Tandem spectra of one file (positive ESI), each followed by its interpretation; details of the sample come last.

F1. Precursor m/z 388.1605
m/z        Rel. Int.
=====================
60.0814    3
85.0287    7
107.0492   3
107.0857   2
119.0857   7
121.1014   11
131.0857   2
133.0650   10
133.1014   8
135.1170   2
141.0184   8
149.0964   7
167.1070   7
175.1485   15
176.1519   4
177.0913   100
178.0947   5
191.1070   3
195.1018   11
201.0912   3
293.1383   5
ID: Ion C17H26NO9+, likely [M+NH4]+ of C17H22O9; structure open. Retention 2.5 min.
Peaks: 85.0287 = C4H5O2+; 119.0857 = C9H11+; 121.1014 = C9H13+; 133.0650 = C9H9O+; 133.1014 = C10H13+; 141.0184 = C6H5O4+; 149.0964 = C10H13O+; 167.1070 = C10H15O2+; 175.1485 = C13H19+; 177.0913 = C11H13O2+; 195.1018 = C11H15O3+ loss of C6H11NO6; 293.1383 = C16H21O5+ loss of CH5NO4

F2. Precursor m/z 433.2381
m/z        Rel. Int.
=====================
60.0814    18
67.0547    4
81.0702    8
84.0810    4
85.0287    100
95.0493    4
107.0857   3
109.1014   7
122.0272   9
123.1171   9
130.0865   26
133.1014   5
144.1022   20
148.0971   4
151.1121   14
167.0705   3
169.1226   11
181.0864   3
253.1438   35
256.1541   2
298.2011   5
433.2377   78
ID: Ion C20H37N2O6S+, likely [M+H]+ of C20H36N2O6S; structure open. Retention 2.6 min.
Candidates for C20H36N2O6S [M+H]+, with the chance of each: CCCCCC=CC(CC(=O)OC(CC(=O)[O-])C[N+](C)(C)C)SCC(N)C(=O)O (in silico), p=14%; CCCCCC=CC(CC(=O)OC(CCC(=O)[O-])[N+](C)(C)C)SCC(N)C(=O)O (in silico), p=3%; something else, p=83%
Peaks: 60.0814 = C3H10N+; 67.0547 = C5H7+; 81.0702 = C6H9+; 85.0287 = C4H5O2+; 95.0493 = C6H7O+; 109.1014 = C8H13+; 122.0272 = C3H8NO2S+; 123.1171 = C9H15+; 130.0865 = C6H12NO2+; 133.1014 = C10H13+; 144.1022 = C7H14NO2+; 151.1121 = C10H15O+; 169.1226 = C10H17O2+; 253.1438 = C14H21O4+ loss of C6H16N2O2S; 298.2011 = C16H28NO4+ loss of C4H9NO2S; 433.2377 = precursor

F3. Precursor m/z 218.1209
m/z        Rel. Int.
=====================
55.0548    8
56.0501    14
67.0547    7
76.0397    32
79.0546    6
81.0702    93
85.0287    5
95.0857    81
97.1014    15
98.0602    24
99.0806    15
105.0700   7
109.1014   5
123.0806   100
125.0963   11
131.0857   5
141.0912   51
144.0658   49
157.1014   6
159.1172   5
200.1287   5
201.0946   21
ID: Tentative composition C10H20NO2S+. Retention 2.5 min.
Peaks: 55.0548 = C4H7+ loss of C6H13NO2S; 56.0501 = C3H6N+ loss of C7H14O2S; 67.0547 = C5H7+ loss of C5H13NO2S; 76.0397 = C2H6NO2+ loss of C8H14S; 79.0546 = C6H7+ loss of C4H13NO2S; 81.0702 = C6H9+ loss of C4H11NO2S; 85.0287 = C4H5O2+ loss of C6H15NS; 95.0857 = C7H11+ loss of C3H9NO2S; 97.1014 = C7H13+ loss of C3H7NO2S; 98.0602 = C5H8NO+ loss of C5H12OS; 99.0806 = C6H11O+ loss of C4H9NOS; 105.0700 = C8H9+ loss of C2H11NO2S; 109.1014 = C8H13+ loss of C2H7NO2S; 123.0806 = C8H11O+ loss of C2H9NOS; 125.0963 = C8H13O+ loss of C2H7NOS; 131.0857 = C10H11+ loss of H9NO2S; 141.0912 = C8H13O2+ loss of C2H7NS; 201.0946 = C10H17O2S+ loss of NH3

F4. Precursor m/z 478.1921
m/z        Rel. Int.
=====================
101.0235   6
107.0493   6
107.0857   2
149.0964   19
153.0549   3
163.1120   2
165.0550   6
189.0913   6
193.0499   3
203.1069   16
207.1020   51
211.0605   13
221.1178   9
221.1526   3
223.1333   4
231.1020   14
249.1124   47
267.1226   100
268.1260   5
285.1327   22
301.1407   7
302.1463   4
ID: Ion C20H32NO12+, likely [M+NH4]+ of C20H28O12; structure open. Retention 2.6 min.
Peaks: 101.0235 = C4H5O3+; 107.0493 = C7H7O+; 149.0964 = C10H13O+; 165.0550 = C9H9O3+; 189.0913 = C12H13O2+; 203.1069 = C13H15O2+; 207.1020 = C12H15O3+; 211.0605 = C10H11O5+; 221.1178 = C13H17O3+; 231.1020 = C14H15O3+; 249.1124 = C14H17O4+; 267.1226 = C14H19O5+; 285.1327 = C14H21O6+ loss of C6H11NO6; 302.1463 = C10H24NO9+ loss of C10H8O3

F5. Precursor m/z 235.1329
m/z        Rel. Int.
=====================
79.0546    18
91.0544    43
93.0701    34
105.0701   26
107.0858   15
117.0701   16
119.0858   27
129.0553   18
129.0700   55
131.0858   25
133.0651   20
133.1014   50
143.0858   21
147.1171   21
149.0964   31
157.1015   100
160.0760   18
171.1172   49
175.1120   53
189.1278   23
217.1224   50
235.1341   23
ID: The ion is C14H19O3+. Retention 2.6 min.
Peaks: 79.0546 = C6H7+ loss of C8H12O3; 91.0544 = C7H7+ loss of C7H12O3; 93.0701 = C7H9+ loss of C7H10O3; 105.0701 = C8H9+ loss of C6H10O3; 107.0858 = C8H11+ loss of C6H8O3; 117.0701 = C9H9+ loss of C5H10O3; 119.0858 = C9H11+ loss of C5H8O3; 129.0553 = C6H9O3+ loss of C8H10; 129.0700 = C10H9+ loss of C4H10O3; 131.0858 = C10H11+ loss of C4H8O3; 133.0651 = C9H9O+ loss of C5H10O2; 133.1014 = C10H13+ loss of C4H6O3; 143.0858 = C11H11+ loss of C3H8O3; 147.1171 = C11H15+ loss of C3H4O3; 149.0964 = C10H13O+ loss of C4H6O2; 157.1015 = C12H13+ loss of C2H6O3; 171.1172 = C13H15+ loss of CH2O2 + H2O; 175.1120 = C12H15O+ loss of C2H4O2; 189.1278 = C13H17O+ loss of CH2O2; 217.1224 = C14H17O2+ loss of H2O; 235.1341 = precursor

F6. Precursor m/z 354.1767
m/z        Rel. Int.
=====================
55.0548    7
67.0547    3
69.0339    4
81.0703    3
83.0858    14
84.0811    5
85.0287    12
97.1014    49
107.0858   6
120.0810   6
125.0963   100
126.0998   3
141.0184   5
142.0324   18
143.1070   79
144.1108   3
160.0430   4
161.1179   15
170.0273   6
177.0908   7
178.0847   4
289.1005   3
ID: Ion C14H28NO9+, likely [M+NH4]+ of C14H24O9; structure open. Retention 2.5 min.
Peaks: 55.0548 = C4H7+; 83.0858 = C6H11+; 85.0287 = C4H5O2+; 97.1014 = C7H13+; 107.0858 = C8H11+; 125.0963 = C8H13O+; 141.0184 = C6H5O4+; 143.1070 = C8H15O2+; 161.1179 = C8H17O3+ loss of C6H11NO6; 177.0908 = C11H13O2+ loss of C3H15NO7

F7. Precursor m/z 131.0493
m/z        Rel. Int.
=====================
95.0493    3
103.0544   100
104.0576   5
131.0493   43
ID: The ion is C9H7O+. Retention 2.6 min.
Candidates for C9H8O2 [M+H-H2O]+, with the chance of each: Cinnamic acid, O=C(O)C=Cc1ccccc1, p=30%; something else, p=70%
Peaks: 103.0544 = C8H7+ loss of CO; 131.0493 = precursor

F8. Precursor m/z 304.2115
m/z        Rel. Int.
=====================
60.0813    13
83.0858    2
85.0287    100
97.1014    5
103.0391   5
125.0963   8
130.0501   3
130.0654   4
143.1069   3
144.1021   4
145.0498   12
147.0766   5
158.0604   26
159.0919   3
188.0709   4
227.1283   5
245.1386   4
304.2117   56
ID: acylcarnitine; CAR 8:0;O; C15H29NO5; [M+H]+. Retention 2.5 min.
Peaks: 60.0813 = C3H10N+; 85.0287 = C4H5O2+; 97.1014 = C7H13+; 103.0391 = C4H7O3+; 125.0963 = C8H13O+ loss of C7H17NO4; 130.0654 = C9H8N+ loss of C6H22O5; 145.0498 = C6H9O4+ loss of C9H21NO; 227.1283 = C12H19O4+ loss of C3H11NO; 245.1386 = C12H21O5+ loss of C3H9N; 304.2117 = precursor

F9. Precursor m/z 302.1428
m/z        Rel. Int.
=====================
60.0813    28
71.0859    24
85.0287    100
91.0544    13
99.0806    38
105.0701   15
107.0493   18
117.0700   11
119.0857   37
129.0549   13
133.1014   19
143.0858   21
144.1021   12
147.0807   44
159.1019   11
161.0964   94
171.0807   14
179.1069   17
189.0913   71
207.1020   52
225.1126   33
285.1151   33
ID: The ion is C14H24NO4S+. Retention 2.6 min.
Peaks: 71.0859 = C5H11+; 85.0287 = C4H5O2+; 91.0544 = C7H7+; 99.0806 = C6H11O+; 105.0701 = C8H9+ loss of C6H15NO4S; 107.0493 = C7H7O+ loss of C7H17NO3S; 117.0700 = C9H9+ loss of C5H15NO4S; 119.0857 = C9H11+ loss of C5H13NO4S; 129.0549 = C6H9O3+ loss of C8H15NOS; 133.1014 = C10H13+ loss of C4H11NO4S; 143.0858 = C11H11+ loss of C3H13NO4S; 147.0807 = C10H11O+ loss of C4H13NO3S; 159.1019 = C8H15O3+ loss of C6H9NOS; 161.0964 = C11H13O+ loss of C3H11NO3S; 171.0807 = C12H11O+ loss of C2H13NO3S; 179.1069 = C11H15O2+ loss of C3H9NO2S; 189.0913 = C12H13O2+ loss of C2H11NO2S; 207.1020 = C12H15O3+ loss of C2H9NOS; 225.1126 = C12H17O4+ loss of C2H7NS; 285.1151 = C14H21O4S+ loss of NH3

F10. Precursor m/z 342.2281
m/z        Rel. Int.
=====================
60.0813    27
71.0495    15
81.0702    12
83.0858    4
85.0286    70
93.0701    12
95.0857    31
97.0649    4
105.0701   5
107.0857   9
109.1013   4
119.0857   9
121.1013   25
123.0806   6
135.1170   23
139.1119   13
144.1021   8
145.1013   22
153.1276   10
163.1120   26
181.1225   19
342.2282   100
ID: Lipid: CAR 11:2;O (C18H31NO5, [M+H]+). Retention 2.6 min.
Peaks: 60.0813 = C3H10N+; 71.0495 = C4H7O+; 81.0702 = C6H9+; 83.0858 = C6H11+; 85.0286 = C4H5O2+; 93.0701 = C7H9+; 95.0857 = C7H11+; 97.0649 = C6H9O+; 105.0701 = C8H9+; 107.0857 = C8H11+; 109.1013 = C8H13+; 119.0857 = C9H11+; 121.1013 = C9H13+; 123.0806 = C8H11O+; 135.1170 = C10H15+; 139.1119 = C9H15O+; 144.1021 = C7H14NO2+ loss of C11H18O3; 145.1013 = C11H13+ loss of C7H19NO5; 153.1276 = C10H17O+ loss of C8H15NO4; 163.1120 = C11H15O+ loss of C7H17NO4; 181.1225 = C11H17O2+ loss of C7H15NO3; 342.2282 = precursor

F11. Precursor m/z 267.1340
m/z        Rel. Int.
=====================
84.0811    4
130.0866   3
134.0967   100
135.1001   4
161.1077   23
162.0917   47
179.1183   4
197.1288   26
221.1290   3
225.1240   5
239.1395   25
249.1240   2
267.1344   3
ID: The ion is C13H19N2O4+. Retention 2.5 min.
Peaks: 134.0967 = C9H12N+ loss of C4H7NO4; 161.1077 = C10H13N2+ loss of C3H6O4; 162.0917 = C10H12NO+ loss of C3H7NO3; 179.1183 = C10H15N2O+ loss of C3H4O3; 197.1288 = C10H17N2O2+ loss of C3H2O2; 225.1240 = C11H17N2O3+ loss of C2H2O; 239.1395 = C12H19N2O3+ loss of CO; 267.1344 = precursor

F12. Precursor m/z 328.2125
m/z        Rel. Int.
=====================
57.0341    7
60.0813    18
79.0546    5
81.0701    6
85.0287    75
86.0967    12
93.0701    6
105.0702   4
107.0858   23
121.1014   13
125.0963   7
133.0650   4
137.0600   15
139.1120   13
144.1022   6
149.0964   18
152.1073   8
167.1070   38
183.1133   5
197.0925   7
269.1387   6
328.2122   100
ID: [M+H]+ of CAR 10:2;O, C17H29NO5 (rule-based lipid annotation). Retention 2.5 min.
Peaks: 57.0341 = C3H5O+; 60.0813 = C3H10N+; 79.0546 = C6H7+; 81.0701 = C6H9+; 85.0287 = C4H5O2+; 86.0967 = C5H12N+; 93.0701 = C7H9+; 105.0702 = C8H9+; 107.0858 = C8H11+; 121.1014 = C9H13+; 125.0963 = C8H13O+; 133.0650 = C9H9O+ loss of C8H21NO4; 137.0600 = C8H9O2+ loss of C9H21NO3; 139.1120 = C9H15O+ loss of C8H15NO4; 144.1022 = C7H14NO2+ loss of C10H16O3; 149.0964 = C10H13O+ loss of C7H17NO4; 152.1073 = C9H14NO+ loss of C8H16O4; 167.1070 = C10H15O2+ loss of C7H15NO3; 269.1387 = C14H21O5+ loss of C3H9N; 328.2122 = precursor

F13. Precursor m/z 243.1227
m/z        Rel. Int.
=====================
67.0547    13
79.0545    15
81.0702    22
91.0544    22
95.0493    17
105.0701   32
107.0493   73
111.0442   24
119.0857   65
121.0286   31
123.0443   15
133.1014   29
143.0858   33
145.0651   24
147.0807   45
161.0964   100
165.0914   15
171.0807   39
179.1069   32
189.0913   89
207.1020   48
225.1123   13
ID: Ion C12H19O5+, likely [M+H]+ of C12H18O5; structure open. Retention 2.5 min.
Peaks: 67.0547 = C5H7+ loss of C7H12O5; 79.0545 = C6H7+ loss of C6H12O5; 81.0702 = C6H9+ loss of C6H10O5; 91.0544 = C7H7+ loss of C5H12O5; 95.0493 = C6H7O+ loss of C6H12O4; 105.0701 = C8H9+ loss of C4H10O5; 107.0493 = C7H7O+ loss of C5H12O4; 111.0442 = C6H7O2+ loss of C6H12O3; 119.0857 = C9H11+ loss of C3H8O5; 121.0286 = C7H5O2+ loss of C5H14O3; 123.0443 = C7H7O2+ loss of C5H12O3; 133.1014 = C10H13+ loss of C2H6O5; 143.0858 = C11H11+ loss of CH8O5; 145.0651 = C10H9O+ loss of C2H10O4; 147.0807 = C10H11O+ loss of C2H8O4; 161.0964 = C11H13O+ loss of CH6O4; 165.0914 = C10H13O2+ loss of C2H6O3; 171.0807 = C12H11O+ loss of H8O4; 179.1069 = C11H15O2+ loss of CH2O2 + H2O; 189.0913 = C12H13O2+ loss of 3 H2O; 207.1020 = C12H15O3+ loss of 2 H2O; 225.1123 = C12H17O4+ loss of H2O

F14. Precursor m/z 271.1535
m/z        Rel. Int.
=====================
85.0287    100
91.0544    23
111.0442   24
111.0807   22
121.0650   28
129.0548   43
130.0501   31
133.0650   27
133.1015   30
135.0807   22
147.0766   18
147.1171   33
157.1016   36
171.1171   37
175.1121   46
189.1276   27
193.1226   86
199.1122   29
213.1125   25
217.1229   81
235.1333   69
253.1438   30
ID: The ion is C14H23O5+. Retention 2.5 min.
Peaks: 85.0287 = C4H5O2+ loss of C10H18O3; 91.0544 = C7H7+ loss of C7H16O5; 111.0442 = C6H7O2+ loss of C8H16O3; 111.0807 = C7H11O+ loss of C7H12O4; 121.0650 = C8H9O+ loss of C6H14O4; 129.0548 = C6H9O3+ loss of C8H14O2; 133.0650 = C9H9O+ loss of C5H14O4; 133.1015 = C10H13+ loss of C4H10O5; 135.0807 = C9H11O+ loss of C5H12O4; 147.1171 = C11H15+ loss of C3H8O5; 157.1016 = C12H13+ loss of C2H10O5; 171.1171 = C13H15+ loss of CH8O5; 175.1121 = C12H15O+ loss of C2H8O4; 189.1276 = C13H17O+ loss of CH6O4; 193.1226 = C12H17O2+ loss of C2H6O3; 199.1122 = C14H15O+ loss of H8O4; 213.1125 = C11H17O4+ loss of C3H6O; 217.1229 = C14H17O2+ loss of 3 H2O; 235.1333 = C14H19O3+ loss of 2 H2O; 253.1438 = C14H21O4+ loss of H2O

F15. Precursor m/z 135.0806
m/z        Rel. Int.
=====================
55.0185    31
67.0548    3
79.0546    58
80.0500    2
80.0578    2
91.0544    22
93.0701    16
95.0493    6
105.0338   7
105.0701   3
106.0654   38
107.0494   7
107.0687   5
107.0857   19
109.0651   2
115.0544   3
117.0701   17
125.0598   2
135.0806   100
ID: The ion is C9H11O+. Retention 2.6 min.
Peaks: 55.0185 = C3H3O+ loss of C6H8; 67.0548 = C5H7+ loss of C4H4O; 79.0546 = C6H7+ loss of C3H4O; 91.0544 = C7H7+ loss of C2H4O; 93.0701 = C7H9+ loss of C2H2O; 95.0493 = C6H7O+ loss of C3H4; 105.0338 = C7H5O+ loss of C2H6; 105.0701 = C8H9+ loss of CH2O; 107.0494 = C7H7O+ loss of C2H4; 107.0857 = C8H11+ loss of CO; 117.0701 = C9H9+ loss of H2O; 135.0806 = precursor

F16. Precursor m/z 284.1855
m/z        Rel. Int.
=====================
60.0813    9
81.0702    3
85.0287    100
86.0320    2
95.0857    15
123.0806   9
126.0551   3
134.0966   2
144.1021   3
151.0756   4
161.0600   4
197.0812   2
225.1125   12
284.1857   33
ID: CAR 8:2, C15H25NO4, [M+H]+; acylcarnitine by its class-specific fragments. Double-bond position and branching are not determined. Retention 2.5 min.
Peaks: 60.0813 = C3H10N+; 85.0287 = C4H5O2+ loss of C11H21NO2; 95.0857 = C7H11+ loss of C8H15NO4; 123.0806 = C8H11O+ loss of C7H15NO3; 225.1125 = C12H17O4+ loss of C3H9N; 284.1857 = precursor

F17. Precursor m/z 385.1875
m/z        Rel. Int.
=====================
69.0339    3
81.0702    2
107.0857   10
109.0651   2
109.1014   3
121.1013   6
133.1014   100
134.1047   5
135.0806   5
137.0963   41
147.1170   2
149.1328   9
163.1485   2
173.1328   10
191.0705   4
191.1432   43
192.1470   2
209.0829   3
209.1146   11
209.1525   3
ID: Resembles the [M+H-H2O]+ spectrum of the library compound (CC(=O)CCC1=C(C)C(OC2OC(CO)C(O)C(O)C2O)C(O)CC1(C)C, m/z 371.2064); the precursor differs by +O -H2. Ion formula C19H29O8+. The scaffold is a hypothesis. Retention 2.6 min.
Peaks: 81.0702 = C6H9+; 107.0857 = C8H11+; 109.0651 = C7H9O+; 109.1014 = C8H13+; 121.1013 = C9H13+; 133.1014 = C10H13+; 135.0806 = C9H11O+; 137.0963 = C9H13O+; 147.1170 = C11H15+; 149.1328 = C11H17+; 163.1485 = C12H19+; 173.1328 = C13H17+; 191.1432 = C13H19O+ loss of C6H10O7

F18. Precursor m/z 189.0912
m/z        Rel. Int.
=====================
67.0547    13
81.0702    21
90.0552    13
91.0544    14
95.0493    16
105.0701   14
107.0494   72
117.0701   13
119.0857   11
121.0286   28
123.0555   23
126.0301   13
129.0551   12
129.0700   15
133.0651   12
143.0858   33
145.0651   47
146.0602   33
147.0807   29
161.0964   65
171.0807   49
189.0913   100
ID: The ion is C12H13O2+. Retention 2.5 min.
Peaks: 67.0547 = C5H7+ loss of C7H6O2; 81.0702 = C6H9+ loss of C6H4O2; 91.0544 = C7H7+ loss of C5H6O2; 95.0493 = C6H7O+ loss of C6H6O; 105.0701 = C8H9+ loss of C4H4O2; 107.0494 = C7H7O+ loss of C5H6O; 117.0701 = C9H9+ loss of C3H4O2; 119.0857 = C9H11+ loss of C3H2O2; 121.0286 = C7H5O2+ loss of C5H8; 129.0700 = C10H9+ loss of C2H4O2; 133.0651 = C9H9O+ loss of C3H4O; 143.0858 = C11H11+ loss of CH2O2; 145.0651 = C10H9O+ loss of C2H4O; 147.0807 = C10H11O+ loss of C2H2O; 161.0964 = C11H13O+ loss of CO; 171.0807 = C12H11O+ loss of H2O; 189.0913 = precursor

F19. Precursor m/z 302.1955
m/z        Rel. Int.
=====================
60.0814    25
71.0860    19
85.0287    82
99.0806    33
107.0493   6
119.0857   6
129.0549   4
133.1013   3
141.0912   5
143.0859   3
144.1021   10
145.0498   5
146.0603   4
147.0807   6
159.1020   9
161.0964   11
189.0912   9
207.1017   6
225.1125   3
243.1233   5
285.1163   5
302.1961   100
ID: Fragments are those of a acylcarnitine. Mass fits CAR 8:1;O, C15H27NO5, as [M+H]+. Only the carbons, unsaturation and extra oxygens of the chain are known. Retention 2.6 min.
Peaks: 60.0814 = C3H10N+; 71.0860 = C5H11+; 85.0287 = C4H5O2+; 99.0806 = C6H11O+; 107.0493 = C7H7O+ loss of C8H21NO4; 119.0857 = C9H11+ loss of C6H17NO5; 129.0549 = C6H9O3+ loss of C9H19NO2; 141.0912 = C8H13O2+ loss of C7H15NO3; 144.1021 = C7H14NO2+ loss of C8H14O3; 145.0498 = C6H9O4+ loss of C9H19NO; 146.0603 = C9H8NO+ loss of C6H20O4; 147.0807 = C10H11O+ loss of C5H17NO4; 159.1020 = C8H15O3+ loss of C7H13NO2; 161.0964 = C11H13O+ loss of C4H15NO4; 189.0912 = C12H13O2+ loss of C3H15NO3; 207.1017 = C12H15O3+ loss of C3H13NO2; 225.1125 = C12H17O4+ loss of C3H11NO; 243.1233 = C12H19O5+ loss of C3H9N; 302.1961 = precursor

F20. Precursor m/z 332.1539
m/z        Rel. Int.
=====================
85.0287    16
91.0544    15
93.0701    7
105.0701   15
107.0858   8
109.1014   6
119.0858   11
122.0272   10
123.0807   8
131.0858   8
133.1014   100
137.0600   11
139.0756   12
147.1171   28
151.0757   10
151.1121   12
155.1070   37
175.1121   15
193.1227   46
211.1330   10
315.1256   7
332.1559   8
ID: Ion C15H26NO5S+, likely [M+H]+ of C15H25NO5S; structure open. Retention 2.5 min.
Peaks: 85.0287 = C4H5O2+; 91.0544 = C7H7+; 93.0701 = C7H9+; 105.0701 = C8H9+; 107.0858 = C8H11+; 109.1014 = C8H13+; 119.0858 = C9H11+; 122.0272 = C3H8NO2S+; 123.0807 = C8H11O+; 131.0858 = C10H11+; 133.1014 = C10H13+ loss of C5H13NO5S; 137.0600 = C8H9O2+ loss of C7H17NO3S; 139.0756 = C8H11O2+ loss of C7H15NO3S; 147.1171 = C11H15+ loss of C4H11NO5S; 151.0757 = C9H11O2+ loss of C6H15NO3S; 151.1121 = C10H15O+ loss of C5H11NO4S; 155.1070 = C9H15O2+ loss of C6H11NO3S; 175.1121 = C12H15O+ loss of C3H11NO4S; 193.1227 = C12H17O2+ loss of C3H9NO3S; 211.1330 = C12H19O3+ loss of C3H7NO2S; 315.1256 = C15H23O5S+ loss of NH3; 332.1559 = precursor

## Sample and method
Organism or sample type: Homo sapiens
Acquired on: Q Exactive
Sample metadata: extract: methanol; clinical group: healthy; material: urine; method: C18 positive ESI, Q Exactive
Data set: Amerindians UrbanizationGradient
MassIVE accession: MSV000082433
